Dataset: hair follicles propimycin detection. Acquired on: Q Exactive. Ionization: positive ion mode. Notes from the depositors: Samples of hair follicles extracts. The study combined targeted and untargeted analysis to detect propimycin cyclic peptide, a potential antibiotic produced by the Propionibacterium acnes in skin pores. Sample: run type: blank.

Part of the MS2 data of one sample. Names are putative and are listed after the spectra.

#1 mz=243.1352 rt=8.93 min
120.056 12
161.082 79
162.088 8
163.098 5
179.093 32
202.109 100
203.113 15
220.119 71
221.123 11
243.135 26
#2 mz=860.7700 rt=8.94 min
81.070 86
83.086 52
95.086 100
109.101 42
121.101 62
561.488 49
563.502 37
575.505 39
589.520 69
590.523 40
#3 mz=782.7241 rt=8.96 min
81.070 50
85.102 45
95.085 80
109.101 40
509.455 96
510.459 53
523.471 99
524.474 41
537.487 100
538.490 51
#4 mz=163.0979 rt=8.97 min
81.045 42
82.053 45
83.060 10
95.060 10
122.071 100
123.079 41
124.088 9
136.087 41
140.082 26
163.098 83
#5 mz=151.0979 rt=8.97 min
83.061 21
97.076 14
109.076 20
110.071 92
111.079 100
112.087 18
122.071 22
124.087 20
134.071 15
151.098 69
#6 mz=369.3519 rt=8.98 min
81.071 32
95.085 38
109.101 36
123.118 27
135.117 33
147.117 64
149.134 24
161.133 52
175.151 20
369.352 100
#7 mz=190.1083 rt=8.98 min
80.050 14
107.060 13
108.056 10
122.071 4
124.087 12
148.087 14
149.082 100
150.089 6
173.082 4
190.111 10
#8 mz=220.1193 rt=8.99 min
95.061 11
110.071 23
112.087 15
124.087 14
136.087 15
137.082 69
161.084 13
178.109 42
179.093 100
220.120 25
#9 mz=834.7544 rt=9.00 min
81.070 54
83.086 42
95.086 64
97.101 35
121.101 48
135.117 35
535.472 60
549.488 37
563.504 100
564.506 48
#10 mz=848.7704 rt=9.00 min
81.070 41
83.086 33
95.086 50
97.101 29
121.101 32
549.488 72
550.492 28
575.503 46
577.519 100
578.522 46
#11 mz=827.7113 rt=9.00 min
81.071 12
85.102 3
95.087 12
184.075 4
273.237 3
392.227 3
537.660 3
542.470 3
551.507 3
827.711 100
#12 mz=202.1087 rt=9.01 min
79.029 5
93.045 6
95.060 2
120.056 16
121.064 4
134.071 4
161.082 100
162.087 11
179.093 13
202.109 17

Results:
1 (243.1352): Composition C12H15N6+; not identified further. Another ion of the same compound would help confirm this.
Annotated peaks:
- 243.135: C12H15N6+ (precursor)
- 202.109: C10H12N5+ (C2H3N lost)
- 163.098: C8H11N4+ (C4H4N2 lost)
- 161.082: C8H9N4+ (C4H6N2 lost)
- 120.056: C6H6N3+
2 (860.7700): Composition C54H102NO6+; not identified further. Class: Glycerolipids.
Annotated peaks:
- 589.520: C38H69O4+
- 575.505: C37H67O4+
- 563.502: C36H67O4+
- 561.488: C36H65O4+
- 121.101: C9H13+
- 109.101: C8H13+
- 95.086: C7H11+
- 83.086: C6H11+
- 81.070: C6H9+
3 (782.7241): Lipid: TG 45:0 (C48H92O6, [M+NH4]+). Only the total of carbons and double bonds is known.
Annotated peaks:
- 537.487: C34H65O4+
- 523.471: C33H63O4+
- 509.455: C32H61O4+
- 109.101: C8H13+
- 95.085: C7H11+
- 85.102: C6H13+
- 81.070: C6H9+
4 (163.0979): Composition C8H11N4+; not identified further.
Annotated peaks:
- 163.098: C8H11N4+ (precursor)
- 136.087: C7H10N3+ (HCN lost)
- 124.088: C6H10N3+ (C2HN lost)
- 122.071: C6H8N3+ (C2H3N lost)
- 95.060: C5H7N2+ (C3H4N2 lost)
- 83.060: C4H7N2+ (C4H4N2 lost)
- 81.045: C4H5N2+ (C4H6N2 lost)
5 (151.0979): Composition C7H11N4+; not identified further.
Annotated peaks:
- 151.098: C7H11N4+ (precursor)
- 134.071: C7H8N3+ (NH3 lost)
- 124.087: C6H10N3+ (HCN lost)
- 122.071: C6H8N3+ (CH3N lost)
- 112.087: C5H10N3+ (C2HN lost)
- 110.071: C5H8N3+ (C2H3N lost)
- 109.076: C6H9N2+ (CH2N2 lost)
- 97.076: C5H9N2+ (C2H2N2 lost)
- 83.061: C4H7N2+ (C3H4N2 lost)
6 (369.3519): Composition C27H45+; not identified further. Class: Steroids and steroid derivatives.
Annotated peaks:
- 369.352: C27H45+ (precursor)
- 161.133: C12H17+
- 147.117: C11H15+
- 135.117: C10H15+
- 123.118: C9H15+
- 109.101: C8H13+
- 95.085: C7H11+
- 81.071: C6H9+
7 (190.1083): Composition C9H12N5+; not identified further.
Annotated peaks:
- 173.082: C9H9N4+ (NH3 lost)
- 149.082: C7H9N4+ (C2H3N lost)
- 148.087: C8H10N3+ (CH2N2 lost)
- 124.087: C6H10N3+ (C3H2N2 lost)
- 122.071: C6H8N3+ (C3H4N2 lost)
- 108.056: C5H6N3+ (C4H6N2 lost)
- 107.060: C6H7N2+ (C3H5N3 lost)
- 80.050: C5H6N+
8 (220.1193): Composition C10H14N5O+; not identified further.
Annotated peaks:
- 220.120: C10H14N5O+ (precursor)
- 179.093: C8H11N4O+ (C2H3N lost)
- 178.109: C8H12N5+ (C2H2O lost)
- 137.082: C6H9N4+ (C4H5NO lost)
- 136.087: C7H10N3+ (C3H4N2O lost)
- 124.087: C6H10N3+ (C4H4N2O lost)
- 112.087: C5H10N3+
- 110.071: C5H8N3+
- 95.061: C5H7N2+
9 (834.7544): Level 3: TG 49:2 | C52H96O6 | [M+NH4]+. Sum composition; the individual chains are not resolved.
Annotated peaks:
- 563.504: C36H67O4+
- 549.488: C35H65O4+
- 535.472: C34H63O4+
- 135.117: C10H15+
- 121.101: C9H13+
- 97.101: C7H13+
- 95.086: C7H11+
- 83.086: C6H11+
- 81.070: C6H9+
10 (848.7704): [M+NH4]+ of TG 50:2, C53H98O6 (rule-based lipid annotation). Only the total of carbons and double bonds is known.
Annotated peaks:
- 577.519: C37H69O4+
- 575.503: C37H67O4+
- 549.488: C35H65O4+
- 121.101: C9H13+
- 97.101: C7H13+
- 95.086: C7H11+
- 83.086: C6H11+
- 81.070: C6H9+
11 (827.7113): Ion formula probably C51H96NaO6+.
Annotated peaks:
- 827.711: C51H96NaO6+ (precursor)
- 95.087: C7H11+
- 85.102: C6H13+
- 81.071: C6H9+
12 (202.1087): Composition C10H12N5+; not identified further.
Annotated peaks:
- 202.109: C10H12N5+ (precursor)
- 161.082: C8H9N4+ (C2H3N lost)
- 120.056: C6H6N3+ (C4H6N2 lost)
- 93.045: C5H5N2+
- 79.029: C4H3N2+
